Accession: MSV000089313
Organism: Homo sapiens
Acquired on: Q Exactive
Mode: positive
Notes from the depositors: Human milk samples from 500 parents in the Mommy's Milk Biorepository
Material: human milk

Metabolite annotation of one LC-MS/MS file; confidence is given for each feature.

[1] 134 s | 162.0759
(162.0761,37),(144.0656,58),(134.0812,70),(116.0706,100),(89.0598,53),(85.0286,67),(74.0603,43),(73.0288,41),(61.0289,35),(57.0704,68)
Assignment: The ion is C6H12NO4+.
Peaks: m/z 57.0704 C4H9+ | m/z 61.0289 C2H5O2+ | m/z 73.0288 C3H5O2+ | m/z 74.0603 C3H8NO+ | m/z 85.0286 C4H5O2+ | m/z 89.0598 C4H9O2+ | m/z 116.0706 C5H10NO2+ | m/z 134.0812 C5H12NO3+ | m/z 144.0656 C6H10NO3+ | m/z 162.0761 C6H12NO4+ (precursor)

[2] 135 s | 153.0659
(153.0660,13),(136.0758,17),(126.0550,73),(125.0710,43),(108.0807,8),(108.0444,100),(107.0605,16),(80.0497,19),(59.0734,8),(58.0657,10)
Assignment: Likely formula C7H8N2O2 ([M+H]+, ion C7H9N2O2+).
Peaks: m/z 80.0497 C5H6N+ | m/z 107.0605 C6H7N2+ | m/z 108.0444 C6H6NO+ | m/z 125.0710 C6H9N2O+ | m/z 126.0550 C6H8NO2+ | m/z 153.0660 C7H9N2O2+ (precursor)

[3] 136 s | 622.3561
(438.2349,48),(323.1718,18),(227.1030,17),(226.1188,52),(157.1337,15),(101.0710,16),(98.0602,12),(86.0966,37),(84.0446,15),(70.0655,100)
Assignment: Likely formula C29H47N7O8 ([M+H]+, ion C29H48N7O8+).
Peaks: m/z 70.0655 C4H8N+ | m/z 84.0446 C4H6NO+ | m/z 86.0966 C5H12N+ | m/z 98.0602 C5H8NO+ | m/z 101.0710 C4H9N2O+ | m/z 157.1337 C8H17N2O+ | m/z 226.1188 C10H16N3O3+ | m/z 227.1030 C10H15N2O4+ | m/z 323.1718 C15H23N4O4+ | m/z 438.2349 C20H32N5O6+

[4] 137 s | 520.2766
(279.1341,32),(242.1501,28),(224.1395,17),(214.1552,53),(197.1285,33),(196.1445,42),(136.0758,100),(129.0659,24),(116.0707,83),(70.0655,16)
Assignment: Likely formula C25H37N5O7 ([M+H]+, ion C25H38N5O7+).
Peaks: m/z 70.0655 C4H8N+ | m/z 116.0707 C5H10NO2+ | m/z 129.0659 C5H9N2O2+ | m/z 136.0758 C8H10NO+ | m/z 196.1445 C10H18N3O+ | m/z 197.1285 C10H17N2O2+ | m/z 214.1552 C10H20N3O2+ | m/z 224.1395 C11H18N3O2+ | m/z 242.1501 C11H20N3O3+ | m/z 279.1341 C14H19N2O4+
Candidates for C25H37N5O7 [M+H]+, with the chance of each: CC(C)CC(NC(=O)C(N)CCC(N)=O)C(=O)NC(Cc1ccc(O)cc1)C(=O)N1CCCC1C(=O)O (in silico) (0.05) | CCC(C)C(NC(=O)C(N)CCC(N)=O)C(=O)NC(Cc1ccc(O)cc1)C(=O)N1CCCC1C(=O)O (in silico) (0.05) | something else (0.90)

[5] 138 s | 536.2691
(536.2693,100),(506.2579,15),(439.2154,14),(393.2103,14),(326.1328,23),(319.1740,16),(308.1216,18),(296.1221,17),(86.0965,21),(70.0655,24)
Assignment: Likely formula C23H39N5O8 ([M+Na]+, ion C23H39N5NaO8+).
Peaks: m/z 70.0655 C4H8N+ | m/z 86.0965 C5H12N+ | m/z 296.1221 C11H19N3NaO5+ | m/z 308.1216 C12H19N3NaO5+ | m/z 319.1740 C14H24N4NaO3+ | m/z 326.1328 C12H21N3NaO6+ | m/z 393.2103 C17H30N4NaO5+ | m/z 506.2579 C22H37N5NaO7+ | m/z 536.2693 C23H39N5NaO8+ (precursor)

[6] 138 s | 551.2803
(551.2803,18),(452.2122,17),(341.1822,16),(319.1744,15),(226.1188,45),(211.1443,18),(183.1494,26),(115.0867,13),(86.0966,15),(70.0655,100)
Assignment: Likely formula C23H40N6O8 ([M+Na]+, ion C23H40N6NaO8+). Another ion of the same compound would help confirm this.
Peaks: m/z 70.0655 C4H8N+ | m/z 86.0966 C5H12N+ | m/z 115.0867 C5H11N2O+ | m/z 183.1494 C10H19N2O+ | m/z 211.1443 C11H19N2O2+ | m/z 226.1188 C10H16N3O3+ | m/z 319.1744 C14H24N4NaO3+ | m/z 341.1822 C15H25N4O5+ | m/z 452.2122 C18H31N5NaO7+ | m/z 551.2803 C23H40N6NaO8+ (precursor)

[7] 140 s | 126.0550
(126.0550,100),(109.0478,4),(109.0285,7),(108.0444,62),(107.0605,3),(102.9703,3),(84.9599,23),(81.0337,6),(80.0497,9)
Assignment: Likely formula C6H7NO2 ([M+H]+, ion C6H8NO2+).
Peaks: m/z 80.0497 C5H6N+ | m/z 81.0337 C5H5O+ | m/z 108.0444 C6H6NO+ | m/z 109.0285 C6H5O2+ | m/z 126.0550 C6H8NO2+ (precursor)
Candidates for C6H7NO2 [M+H]+, with the chance of each: 4-aminobenzene-1,3-diol, Nc1ccc(O)cc1O (0.11) | 4-Aminocatechol, Nc1ccc(O)c(O)c1 (0.11) | 3-aminobenzene-1,2-diol, Nc1cccc(O)c1O (0.07) | 2-aminobenzene-1,3-diol, Nc1c(O)cccc1O (0.05) | aminohydroquinone, Nc1cc(O)ccc1O (0.04) | something else (0.62)

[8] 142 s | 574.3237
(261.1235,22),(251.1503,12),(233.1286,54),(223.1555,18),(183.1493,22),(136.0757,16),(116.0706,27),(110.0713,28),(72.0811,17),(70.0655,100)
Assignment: Likely formula C29H43N5O7 ([M+H]+, ion C29H44N5O7+).
Peaks: m/z 70.0655 C4H8N+ | m/z 72.0811 C4H10N+ | m/z 110.0713 C5H8N3+ | m/z 116.0706 C5H10NO2+ | m/z 136.0757 C8H10NO+ | m/z 183.1493 C10H19N2O+ | m/z 223.1555 C11H19N4O+ | m/z 233.1286 C13H17N2O2+ | m/z 251.1503 C12H19N4O2+ | m/z 261.1235 C14H17N2O3+
Candidates for C29H43N5O7 [M+H]+, with the chance of each: CC(C)C(N)C(=O)NC(C(=O)N1CCCC1C(=O)NC(Cc1ccc(O)cc1)C(=O)N1CCCC1C(=O)O)C(C)C (in silico) (0.16) | something else (0.84)
